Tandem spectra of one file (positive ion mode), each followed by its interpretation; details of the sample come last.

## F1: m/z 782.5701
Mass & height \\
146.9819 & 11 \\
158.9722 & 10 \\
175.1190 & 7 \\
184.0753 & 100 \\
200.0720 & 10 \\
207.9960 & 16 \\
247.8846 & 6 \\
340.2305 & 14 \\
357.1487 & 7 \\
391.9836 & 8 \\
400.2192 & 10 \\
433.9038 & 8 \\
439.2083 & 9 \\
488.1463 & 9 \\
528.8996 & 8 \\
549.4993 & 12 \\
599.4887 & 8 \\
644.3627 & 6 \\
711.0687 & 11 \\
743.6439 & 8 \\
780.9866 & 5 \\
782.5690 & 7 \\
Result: Ion formula C42H82NNaO8P+; adduct and structure open. Class: Glycerophospholipids. Another ion of the same compound would help confirm this. RT 454 s.

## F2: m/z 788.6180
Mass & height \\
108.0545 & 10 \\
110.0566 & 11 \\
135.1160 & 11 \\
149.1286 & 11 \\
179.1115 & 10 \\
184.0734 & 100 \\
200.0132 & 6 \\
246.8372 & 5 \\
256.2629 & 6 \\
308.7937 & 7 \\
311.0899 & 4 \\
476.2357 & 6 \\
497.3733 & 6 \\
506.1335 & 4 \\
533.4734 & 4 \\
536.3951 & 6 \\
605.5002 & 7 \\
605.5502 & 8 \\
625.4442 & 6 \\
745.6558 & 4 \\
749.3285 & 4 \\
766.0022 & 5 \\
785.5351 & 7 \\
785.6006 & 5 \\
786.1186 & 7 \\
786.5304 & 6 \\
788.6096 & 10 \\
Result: PC 36:1, C44H86NO8P, [M+H]+; phosphatidylcholine by its class-specific fragments. RT 557 s.

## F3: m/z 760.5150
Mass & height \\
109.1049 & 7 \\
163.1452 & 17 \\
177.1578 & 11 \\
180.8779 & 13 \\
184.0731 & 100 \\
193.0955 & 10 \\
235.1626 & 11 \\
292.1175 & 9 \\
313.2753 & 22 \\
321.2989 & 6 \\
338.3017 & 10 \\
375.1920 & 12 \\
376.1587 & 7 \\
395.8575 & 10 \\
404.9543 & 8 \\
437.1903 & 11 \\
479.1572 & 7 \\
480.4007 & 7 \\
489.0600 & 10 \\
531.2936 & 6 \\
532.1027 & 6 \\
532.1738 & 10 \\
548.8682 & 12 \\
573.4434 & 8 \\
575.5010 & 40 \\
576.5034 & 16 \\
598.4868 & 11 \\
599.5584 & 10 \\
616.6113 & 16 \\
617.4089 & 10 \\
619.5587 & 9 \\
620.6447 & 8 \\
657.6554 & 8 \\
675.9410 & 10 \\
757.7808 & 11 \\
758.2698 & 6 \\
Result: Lipid: PS 34:2 (C40H74NO10P, [M+H]+). RT 527 s.

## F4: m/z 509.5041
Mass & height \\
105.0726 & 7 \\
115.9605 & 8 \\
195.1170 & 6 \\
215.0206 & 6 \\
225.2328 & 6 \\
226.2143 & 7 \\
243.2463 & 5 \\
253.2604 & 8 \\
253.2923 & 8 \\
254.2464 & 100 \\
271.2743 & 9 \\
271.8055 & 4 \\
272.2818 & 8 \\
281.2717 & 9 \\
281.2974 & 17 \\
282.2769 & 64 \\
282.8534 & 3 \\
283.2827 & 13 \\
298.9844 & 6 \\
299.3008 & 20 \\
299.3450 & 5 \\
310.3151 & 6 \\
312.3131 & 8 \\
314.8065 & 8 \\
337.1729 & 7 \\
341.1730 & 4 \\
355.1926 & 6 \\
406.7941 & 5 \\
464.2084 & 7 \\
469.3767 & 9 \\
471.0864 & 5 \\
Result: C32H65N2O2+; most likely C32H64N2O2 as [M+H]+. No structure assigned. Class: Fatty Acyls. RT 583 s.
Structure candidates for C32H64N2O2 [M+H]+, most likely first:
- N-[2-(tetradecanoylamino)ethyl]hexadecanamide, CCCCCCCCCCCCCCCC(=O)NCCNC(=O)CCCCCCCCCCCCC, p=0.50
- something else, p=0.50

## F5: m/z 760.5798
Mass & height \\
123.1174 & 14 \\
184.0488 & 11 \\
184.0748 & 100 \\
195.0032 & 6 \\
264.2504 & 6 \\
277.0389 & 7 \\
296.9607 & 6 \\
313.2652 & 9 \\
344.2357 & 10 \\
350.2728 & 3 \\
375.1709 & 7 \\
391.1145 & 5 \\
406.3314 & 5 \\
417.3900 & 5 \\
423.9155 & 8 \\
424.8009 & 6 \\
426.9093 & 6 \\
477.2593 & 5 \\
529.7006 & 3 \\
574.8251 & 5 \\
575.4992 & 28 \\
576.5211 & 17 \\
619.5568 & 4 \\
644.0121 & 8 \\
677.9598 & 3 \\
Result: PC 34:1, C42H82NO8P, [M+H]+; phosphatidylcholine by its class-specific fragments. RT 455 s.

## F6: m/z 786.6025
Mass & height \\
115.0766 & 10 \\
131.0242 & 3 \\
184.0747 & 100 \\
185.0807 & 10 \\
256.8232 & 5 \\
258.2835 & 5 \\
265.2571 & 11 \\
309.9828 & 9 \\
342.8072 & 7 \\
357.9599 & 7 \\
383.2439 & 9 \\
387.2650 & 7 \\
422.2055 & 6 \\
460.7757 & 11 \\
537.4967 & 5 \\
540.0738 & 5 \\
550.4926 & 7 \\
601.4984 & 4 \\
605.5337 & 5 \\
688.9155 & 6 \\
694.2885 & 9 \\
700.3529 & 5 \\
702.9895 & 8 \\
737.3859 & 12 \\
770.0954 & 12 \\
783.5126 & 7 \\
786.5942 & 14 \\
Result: [M+H]+ of PC 36:2, C44H84NO8P (rule-based lipid annotation). RT 427 s.

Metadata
Acquired on: maXis
Study design: Fungus gardens of the ant Trachymyrmex septentrionalis were extracted and profiled by LC-MS/MS for metabolomics. Samples are numbered fungus garden extracts with no explicit treatment groups, alongside methanol blanks and standard mixes.
Run type: blank
Method: C18 UHPLC, maXis Q-TOF ESI
Data set: 20180213 NSF FGA metadata MassIVE
Repository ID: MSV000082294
